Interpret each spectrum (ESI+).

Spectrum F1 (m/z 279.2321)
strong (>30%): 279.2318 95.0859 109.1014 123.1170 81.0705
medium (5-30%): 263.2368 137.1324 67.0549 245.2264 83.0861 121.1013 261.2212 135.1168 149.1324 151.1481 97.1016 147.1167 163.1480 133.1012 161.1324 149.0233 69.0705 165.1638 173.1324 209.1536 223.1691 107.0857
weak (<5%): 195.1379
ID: Tentative: FA 18:3 (C18H30O2, [M+H]+). Double-bond position and branching are not determined. RT 1260 s.
Assigned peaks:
  m/z 67.0549 C5H7+
  m/z 69.0705 C5H9+
  m/z 81.0705 C6H9+
  m/z 83.0861 C6H11+
  m/z 95.0859 C7H11+
  m/z 97.1016 C7H13+
  m/z 107.0857 C8H11+
  m/z 109.1014 C8H13+
  m/z 121.1013 C9H13+
  m/z 123.1170 C9H15+
  m/z 133.1012 C10H13+
  m/z 135.1168 C10H15+
  m/z 137.1324 C10H17+
  m/z 147.1167 C11H15+
  m/z 149.1324 C11H17+
  m/z 151.1481 C11H19+
  m/z 161.1324 C12H17+
  m/z 163.1480 C12H19+
  m/z 195.1379 C12H19O2+ loss of C6H12
  m/z 209.1536 C13H21O2+ loss of C5H10
  m/z 223.1691 C14H23O2+ loss of C4H8
  m/z 261.2212 C18H29O+ loss of H2O
  m/z 279.2318 precursor

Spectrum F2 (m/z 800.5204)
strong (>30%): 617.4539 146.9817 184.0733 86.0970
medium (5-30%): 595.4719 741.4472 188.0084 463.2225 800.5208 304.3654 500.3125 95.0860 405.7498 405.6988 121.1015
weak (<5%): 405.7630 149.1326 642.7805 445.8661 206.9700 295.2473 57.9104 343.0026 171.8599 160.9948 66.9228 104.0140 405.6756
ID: Likely formula C44H76NO8P ([M+Na]+, ion C44H76NNaO8P+). Confidence 0.91. RT 1303 s.
Assigned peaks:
  m/z 86.0970 C5H12N+
  m/z 95.0860 C7H11+
  m/z 121.1015 C9H13+
  m/z 146.9817 C2H5NaO4P+
  m/z 188.0084 C4H8NNaO4P+
  m/z 463.2225 C23H37NaO6P+
  m/z 741.4472 C41H67NaO8P+ loss of C3H9N
  m/z 800.5208 precursor

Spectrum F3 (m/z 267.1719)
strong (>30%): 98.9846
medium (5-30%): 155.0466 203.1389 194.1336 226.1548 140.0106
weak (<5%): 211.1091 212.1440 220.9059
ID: C12H27O4P, [M+H]+: Tributyl phosphate or an isomer (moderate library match). CCCCOP(=O)(OCCCC)OCCCC. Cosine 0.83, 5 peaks. RT 1308 s.
Assigned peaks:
  m/z 98.9846 H4O4P+
  m/z 155.0466 C4H12O4P+
  m/z 211.1091 C8H20O4P+ loss of C4H8

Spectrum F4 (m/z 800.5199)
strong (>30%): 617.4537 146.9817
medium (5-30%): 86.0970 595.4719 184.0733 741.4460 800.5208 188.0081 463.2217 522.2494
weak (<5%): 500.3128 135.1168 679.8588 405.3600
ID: Likely formula C44H76NO8P ([M+Na]+, ion C44H76NNaO8P+). Confidence 0.92. RT 1249 s.
Assigned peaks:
  m/z 86.0970 C5H12N+
  m/z 146.9817 C2H5NaO4P+
  m/z 188.0081 C4H8NNaO4P+
  m/z 463.2217 C23H37NaO6P+
  m/z 741.4460 C41H67NaO8P+ loss of C3H9N
  m/z 800.5208 precursor

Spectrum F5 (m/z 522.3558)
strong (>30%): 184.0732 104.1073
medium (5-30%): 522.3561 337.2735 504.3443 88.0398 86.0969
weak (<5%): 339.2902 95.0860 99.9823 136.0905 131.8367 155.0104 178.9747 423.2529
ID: lysophosphatidylcholine; LPC 18:1; C26H52NO7P; [M+H]+. RT 1243 s.
Assigned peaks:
  m/z 86.0969 C5H12N+
  m/z 88.0398 C3H6NO2+
  m/z 104.1073 C5H14NO+
  m/z 184.0732 C5H15NO4P+
  m/z 337.2735 C21H37O3+
  m/z 339.2902 C21H39O3+
  m/z 504.3443 C26H51NO6P+ loss of H2O
  m/z 522.3561 precursor

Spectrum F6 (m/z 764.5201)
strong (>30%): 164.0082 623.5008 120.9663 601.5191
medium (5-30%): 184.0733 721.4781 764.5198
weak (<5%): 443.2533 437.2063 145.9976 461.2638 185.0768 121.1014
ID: Composition C41H76NNaO8P+; not identified further. Confidence 0.98. RT 1311 s.
Assigned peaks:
  m/z 145.9976 C2H6NNaO3P+
  m/z 164.0082 C2H8NNaO4P+
  m/z 437.2063 C21H35NaO6P+
  m/z 443.2533 C21H41NaO6P+
  m/z 461.2638 C21H43NaO7P+
  m/z 623.5008 C39H68NaO4+
  m/z 721.4781 C39H71NaO8P+ loss of C2H5N
  m/z 764.5198 precursor

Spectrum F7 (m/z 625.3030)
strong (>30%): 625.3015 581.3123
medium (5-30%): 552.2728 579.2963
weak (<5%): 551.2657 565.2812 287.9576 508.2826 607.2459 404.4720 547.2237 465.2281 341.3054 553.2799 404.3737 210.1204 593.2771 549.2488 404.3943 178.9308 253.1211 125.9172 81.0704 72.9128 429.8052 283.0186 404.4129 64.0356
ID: Composition C36H41N4O6+; not identified further. Confidence 0.96. RT 1234 s.
Structure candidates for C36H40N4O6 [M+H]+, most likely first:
  C=Cc1c(C)c2cc3nc(c(CC(=O)OC)c4nc(cc5[nH]c(cc1[nH]2)c(C)c5CC)C(C)=C4C(=O)O)C(CCC(=O)OC)C3C: 0.40
  C=Cc1c2[nH]c(c1C)C=c1[nH]c(c(C)c1CC(=O)O)=Cc1[nH]c(c(CCC(=O)OC)c1C)C=c1[nH]c(c(C)c1CCC(=O)OC)=C2 (in silico): 0.03
  not listed: 0.57
Assigned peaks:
  m/z 547.2237 C34H31N2O5+ loss of C2H10N2O
  m/z 549.2488 C33H33N4O4+ loss of C3H8O2
  m/z 551.2657 C33H35N4O4+ loss of C3H6O2
  m/z 552.2728 C35H38NO5+ loss of CH3N3O
  m/z 553.2799 C33H37N4O4+ loss of C3H4O2
  m/z 565.2812 C34H37N4O4+ loss of C2H4O2
  m/z 579.2963 C35H39N4O4+ loss of CH2O2
  m/z 581.3123 C35H41N4O4+ loss of CO2
  m/z 593.2771 C35H37N4O5+ loss of CH4O
  m/z 625.3015 precursor

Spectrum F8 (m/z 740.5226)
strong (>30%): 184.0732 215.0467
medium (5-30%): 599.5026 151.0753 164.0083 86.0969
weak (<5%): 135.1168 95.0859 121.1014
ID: Composition C41H75NO8P+; not identified further. Class: Glycerophospholipids. Confidence 0.99. RT 1309 s.
Assigned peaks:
  m/z 86.0969 C5H12N+
  m/z 151.0753 C9H11O2+
  m/z 184.0732 C5H15NO4P+
  m/z 215.0467 C9H12O4P+
  m/z 599.5026 C39H67O4+

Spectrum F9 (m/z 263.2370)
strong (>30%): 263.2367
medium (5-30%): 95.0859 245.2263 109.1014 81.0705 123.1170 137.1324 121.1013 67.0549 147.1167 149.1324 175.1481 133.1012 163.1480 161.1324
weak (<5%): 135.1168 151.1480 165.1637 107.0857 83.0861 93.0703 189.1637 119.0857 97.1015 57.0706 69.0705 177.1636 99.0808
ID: Composition C18H31O+; not identified further. Class: Fatty Acyls. Confidence 1.00. RT 1254 s.
Assigned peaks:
  m/z 57.0706 C4H9+
  m/z 67.0549 C5H7+
  m/z 69.0705 C5H9+
  m/z 81.0705 C6H9+
  m/z 83.0861 C6H11+
  m/z 93.0703 C7H9+
  m/z 95.0859 C7H11+
  m/z 97.1015 C7H13+
  m/z 99.0808 C6H11O+
  m/z 107.0857 C8H11+
  m/z 109.1014 C8H13+
  m/z 119.0857 C9H11+
  m/z 121.1013 C9H13+
  m/z 123.1170 C9H15+
  m/z 133.1012 C10H13+
  m/z 135.1168 C10H15+
  m/z 137.1324 C10H17+
  m/z 147.1167 C11H15+
  m/z 149.1324 C11H17+
  m/z 151.1480 C11H19+
  m/z 161.1324 C12H17+
  m/z 163.1480 C12H19+
  m/z 165.1637 C12H21+ loss of C6H10O
  m/z 175.1481 C13H19+ loss of C5H12O
  m/z 177.1636 C13H21+ loss of C5H10O
  m/z 189.1637 C14H21+ loss of C4H10O
  m/z 245.2263 C18H29+ loss of H2O
  m/z 263.2367 precursor

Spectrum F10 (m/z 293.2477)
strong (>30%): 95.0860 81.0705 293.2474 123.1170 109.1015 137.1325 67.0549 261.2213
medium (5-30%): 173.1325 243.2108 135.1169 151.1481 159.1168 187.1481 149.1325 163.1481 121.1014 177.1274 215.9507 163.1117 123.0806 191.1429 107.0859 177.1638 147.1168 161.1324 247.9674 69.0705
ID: Likely formula C19H32O2 ([M+H]+, ion C19H33O2+). Class: Fatty Acyls. Confidence 0.92. RT 1222 s.
Assigned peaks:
  m/z 67.0549 C5H7+
  m/z 69.0705 C5H9+
  m/z 81.0705 C6H9+
  m/z 95.0860 C7H11+
  m/z 107.0859 C8H11+
  m/z 109.1015 C8H13+
  m/z 121.1014 C9H13+
  m/z 123.0806 C8H11O+
  m/z 123.1170 C9H15+
  m/z 135.1169 C10H15+
  m/z 137.1325 C10H17+
  m/z 147.1168 C11H15+
  m/z 149.1325 C11H17+
  m/z 151.1481 C11H19+
  m/z 159.1168 C12H15+
  m/z 161.1324 C12H17+
  m/z 163.1117 C11H15O+
  m/z 163.1481 C12H19+
  m/z 177.1274 C12H17O+
  m/z 177.1638 C13H21+
  m/z 191.1429 C13H19O+
  m/z 243.2108 C18H27+ loss of CH6O2
  m/z 261.2213 C18H29O+ loss of CH4O
  m/z 293.2474 precursor

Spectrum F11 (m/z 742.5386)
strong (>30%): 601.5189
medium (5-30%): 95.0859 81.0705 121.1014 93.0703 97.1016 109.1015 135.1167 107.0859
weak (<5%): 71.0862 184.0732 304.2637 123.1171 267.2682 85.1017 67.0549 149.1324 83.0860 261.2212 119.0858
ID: Fragments are those of a phosphatidylethanolamine. Mass fits PE 36:3, C41H76NO8P, as [M+H]+. Sum composition; the individual chains are not resolved. RT 1227 s.
Assigned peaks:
  m/z 71.0862 C5H11+
  m/z 81.0705 C6H9+
  m/z 93.0703 C7H9+
  m/z 95.0859 C7H11+
  m/z 97.1016 C7H13+
  m/z 107.0859 C8H11+
  m/z 109.1015 C8H13+
  m/z 121.1014 C9H13+
  m/z 123.1171 C9H15+
  m/z 135.1167 C10H15+
  m/z 267.2682 C18H35O+
  m/z 304.2637 C20H34NO+
  m/z 601.5189 C39H69O4+

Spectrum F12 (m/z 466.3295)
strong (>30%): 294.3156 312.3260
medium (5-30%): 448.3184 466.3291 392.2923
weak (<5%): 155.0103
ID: Likely formula C23H48NO6P ([M+H]+, ion C23H49NO6P+). Confidence 0.98. RT 1270 s.
Assigned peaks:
  m/z 294.3156 C20H40N+
  m/z 312.3260 C20H42NO+
  m/z 392.2923 C20H43NO4P+ loss of C3H6O2
  m/z 448.3184 C23H47NO5P+ loss of H2O
  m/z 466.3291 precursor

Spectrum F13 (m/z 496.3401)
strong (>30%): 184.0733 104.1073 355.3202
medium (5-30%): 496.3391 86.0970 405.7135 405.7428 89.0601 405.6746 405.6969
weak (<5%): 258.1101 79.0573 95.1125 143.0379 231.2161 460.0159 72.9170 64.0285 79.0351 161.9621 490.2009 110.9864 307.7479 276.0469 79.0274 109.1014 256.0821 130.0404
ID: Composition C24H51NO7P+; not identified further. Confidence 1.00. RT 1303 s.
Assigned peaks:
  m/z 86.0970 C5H12N+
  m/z 104.1073 C5H14NO+
  m/z 184.0733 C5H15NO4P+
  m/z 258.1101 C8H21NO6P+
  m/z 355.3202 C22H43O3+
  m/z 496.3391 precursor

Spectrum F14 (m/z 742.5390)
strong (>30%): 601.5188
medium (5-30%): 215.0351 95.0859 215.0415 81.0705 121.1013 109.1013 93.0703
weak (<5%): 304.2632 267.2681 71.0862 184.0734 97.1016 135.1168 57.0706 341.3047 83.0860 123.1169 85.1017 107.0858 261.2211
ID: phosphatidylethanolamine; PE 36:3; C41H76NO8P; [M+H]+. RT 1261 s.
Assigned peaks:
  m/z 71.0862 C5H11+
  m/z 81.0705 C6H9+
  m/z 93.0703 C7H9+
  m/z 95.0859 C7H11+
  m/z 97.1016 C7H13+
  m/z 109.1013 C8H13+
  m/z 121.1013 C9H13+
  m/z 215.0351 C12H7O4+
  m/z 267.2681 C18H35O+
  m/z 304.2632 C20H34NO+
  m/z 601.5188 C39H69O4+

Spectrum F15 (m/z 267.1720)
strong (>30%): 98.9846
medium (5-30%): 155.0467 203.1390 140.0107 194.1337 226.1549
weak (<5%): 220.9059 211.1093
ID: Tributyl phosphate, C12H27O4P, [M+H]+, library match (level 2). SMILES CCCCOP(=O)(OCCCC)OCCCC. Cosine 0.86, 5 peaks. RT 1226 s.
Assigned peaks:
  m/z 98.9846 H4O4P+
  m/z 155.0467 C4H12O4P+
  m/z 211.1093 C8H20O4P+ loss of C4H8

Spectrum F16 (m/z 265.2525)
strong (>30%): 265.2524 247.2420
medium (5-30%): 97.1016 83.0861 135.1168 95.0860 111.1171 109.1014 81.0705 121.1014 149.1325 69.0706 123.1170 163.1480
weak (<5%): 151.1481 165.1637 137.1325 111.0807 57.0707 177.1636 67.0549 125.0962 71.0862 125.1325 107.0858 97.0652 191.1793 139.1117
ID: Composition C18H33O+; not identified further. Class: Fatty Acyls. Confidence 1.00. RT 1311 s.
Assigned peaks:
  m/z 57.0707 C4H9+
  m/z 67.0549 C5H7+
  m/z 69.0706 C5H9+
  m/z 71.0862 C5H11+
  m/z 81.0705 C6H9+
  m/z 83.0861 C6H11+
  m/z 95.0860 C7H11+
  m/z 97.0652 C6H9O+
  m/z 97.1016 C7H13+
  m/z 107.0858 C8H11+
  m/z 109.1014 C8H13+
  m/z 111.0807 C7H11O+
  m/z 111.1171 C8H15+
  m/z 121.1014 C9H13+
  m/z 123.1170 C9H15+
  m/z 125.0962 C8H13O+
  m/z 125.1325 C9H17+
  m/z 135.1168 C10H15+
  m/z 137.1325 C10H17+
  m/z 139.1117 C9H15O+
  m/z 149.1325 C11H17+
  m/z 151.1481 C11H19+
  m/z 163.1480 C12H19+
  m/z 165.1637 C12H21+
  m/z 177.1636 C13H21+ loss of C5H12O
  m/z 191.1793 C14H23+ loss of C4H10O
  m/z 247.2420 C18H31+ loss of H2O
  m/z 265.2524 precursor

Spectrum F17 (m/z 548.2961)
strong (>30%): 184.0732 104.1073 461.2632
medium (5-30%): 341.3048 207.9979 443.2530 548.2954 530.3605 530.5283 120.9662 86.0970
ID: Composition C24H48NNaO9P+; not identified further. Confidence 0.93. RT 1239 s.
Assigned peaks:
  m/z 86.0970 C5H12N+
  m/z 104.1073 C5H14NO+
  m/z 207.9979 C3H8NNaO6P+
  m/z 341.3048 C21H41O3+
  m/z 443.2530 C21H41NaO6P+
  m/z 461.2632 C21H43NaO7P+ loss of C3H5NO2
  m/z 548.2954 precursor

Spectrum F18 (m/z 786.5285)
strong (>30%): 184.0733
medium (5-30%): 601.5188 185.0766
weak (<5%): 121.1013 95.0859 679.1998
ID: Likely formula C42H76NO10P ([M+H]+, ion C42H77NO10P+). Class: Glycerophospholipids. Confidence 0.96. RT 1302 s.
Assigned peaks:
  m/z 184.0733 C5H15NO4P+
  m/z 601.5188 C39H69O4+

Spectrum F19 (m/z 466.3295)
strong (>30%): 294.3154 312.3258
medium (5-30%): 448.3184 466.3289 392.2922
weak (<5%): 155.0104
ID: Composition C23H49NO6P+; not identified further. Confidence 1.00. RT 1244 s.
Assigned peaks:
  m/z 294.3154 C20H40N+
  m/z 312.3258 C20H42NO+
  m/z 392.2922 C20H43NO4P+ loss of C3H6O2
  m/z 448.3184 C23H47NO5P+ loss of H2O
  m/z 466.3289 precursor

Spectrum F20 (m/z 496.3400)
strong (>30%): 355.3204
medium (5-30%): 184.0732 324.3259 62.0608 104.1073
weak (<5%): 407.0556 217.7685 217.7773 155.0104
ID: Composition C24H51NO7P+; not identified further. Confidence 1.00. RT 1258 s.
Assigned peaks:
  m/z 62.0608 C2H8NO+
  m/z 104.1073 C5H14NO+
  m/z 184.0732 C5H15NO4P+
  m/z 324.3259 C21H42NO+
  m/z 355.3204 C22H43O3+

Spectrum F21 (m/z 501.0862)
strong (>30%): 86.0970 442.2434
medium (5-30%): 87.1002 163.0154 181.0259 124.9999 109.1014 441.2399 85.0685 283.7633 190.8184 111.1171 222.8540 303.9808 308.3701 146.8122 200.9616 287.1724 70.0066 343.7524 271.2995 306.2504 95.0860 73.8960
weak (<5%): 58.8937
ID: Composition C23H21F3KN2O3S+; not identified further. Another ion of the same compound would help confirm this. Confidence 0.93. RT 1275 s.
Assigned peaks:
  m/z 86.0970 C5H12N+
  m/z 95.0860 C7H11+
  m/z 109.1014 C8H13+
  m/z 111.1171 C8H15+
  m/z 124.9999 C4H6KO2+

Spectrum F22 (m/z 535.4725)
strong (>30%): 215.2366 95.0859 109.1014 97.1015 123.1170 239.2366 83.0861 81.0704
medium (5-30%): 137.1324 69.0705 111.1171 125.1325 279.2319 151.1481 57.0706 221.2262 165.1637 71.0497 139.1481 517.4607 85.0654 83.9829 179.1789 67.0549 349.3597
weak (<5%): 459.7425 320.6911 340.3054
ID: Tentative composition C34H63O4+. Confidence 0.83. RT 1220 s.
Assigned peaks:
  m/z 57.0706 C4H9+
  m/z 67.0549 C5H7+
  m/z 69.0705 C5H9+
  m/z 71.0497 C4H7O+
  m/z 81.0704 C6H9+
  m/z 83.0861 C6H11+
  m/z 85.0654 C5H9O+
  m/z 95.0859 C7H11+
  m/z 97.1015 C7H13+
  m/z 109.1014 C8H13+
  m/z 111.1171 C8H15+
  m/z 123.1170 C9H15+
  m/z 125.1325 C9H17+
  m/z 137.1324 C10H17+
  m/z 139.1481 C10H19+
  m/z 151.1481 C11H19+
  m/z 165.1637 C12H21+
  m/z 179.1789 C13H23+
  m/z 215.2366 C14H31O+
  m/z 221.2262 C16H29+
  m/z 239.2366 C16H31O+
  m/z 279.2319 C18H31O2+
  m/z 517.4607 C34H61O3+ loss of H2O

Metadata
Species: Euploea core
MS platform: Q Exactive
Study design: Untargeted metabolomics of a gut segment (midgut, MG1) from the butterfly Euploea core.
Project: Euploeacore ECMG1gutsegment untargeted mzxml
Tags: euploea core
